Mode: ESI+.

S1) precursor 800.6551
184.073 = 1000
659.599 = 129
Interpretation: Level 3: PC O-38:2 | C46H90NO7P | [M+H]+.
Peak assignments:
  184.073: C5H15NO4P+
  659.599: C43H79O4+ (C3H12NO3P lost)

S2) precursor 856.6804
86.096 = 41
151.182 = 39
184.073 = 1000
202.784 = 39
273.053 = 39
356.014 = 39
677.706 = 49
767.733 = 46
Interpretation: Ion formula C49H95NO8P+; adduct and structure open. Likely class: Glycerophospholipids. Estimated probability 0.94.
Peak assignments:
  86.096: C5H12N+
  184.073: C5H15NO4P+

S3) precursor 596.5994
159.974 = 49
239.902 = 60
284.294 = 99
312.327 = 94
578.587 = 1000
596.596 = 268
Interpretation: Ion formula C38H78NO3+; adduct and structure open. Estimated probability 0.99.
Peak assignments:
  284.294: C18H38NO+
  312.327: C20H42NO+
  578.587: C38H76NO2+ (H2O lost)
  596.596: C38H78NO3+ (precursor)

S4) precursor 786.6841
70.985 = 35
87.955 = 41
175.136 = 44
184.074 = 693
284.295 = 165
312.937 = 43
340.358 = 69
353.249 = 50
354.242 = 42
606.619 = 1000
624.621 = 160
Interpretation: C46H91NO8, [M+H]+: HexCer 40:0;O2 or an isomer (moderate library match). Belongs to hexosylceramide.
Peak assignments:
  184.074: C9H12O4+•
  284.295: C18H38NO+
  340.358: C22H46NO+
  606.619: C40H80NO2+ (C6H12O6 lost)

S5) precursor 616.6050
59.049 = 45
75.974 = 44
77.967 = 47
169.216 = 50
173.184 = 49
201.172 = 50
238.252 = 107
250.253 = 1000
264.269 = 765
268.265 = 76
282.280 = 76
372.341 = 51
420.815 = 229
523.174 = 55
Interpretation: Cer 41:2;O2, C41H79NO3, [M+H-H2O]+; ceramide by its class-specific fragments.
Peak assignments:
  59.049: C3H7O+
  238.252: C16H32N+
  250.253: C17H32N+
  264.269: C18H34N+
  268.265: C17H34NO+
  282.280: C18H36NO+

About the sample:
Species: Homo sapiens
Mass spectrometer: Thermo Q Exactive Orbitrap
Method: positive polarity, reversed-phase C18
Strain: LNCaP AI
Material: LNCaP AI cells
Extract: butanol-methanol (1:1)
Run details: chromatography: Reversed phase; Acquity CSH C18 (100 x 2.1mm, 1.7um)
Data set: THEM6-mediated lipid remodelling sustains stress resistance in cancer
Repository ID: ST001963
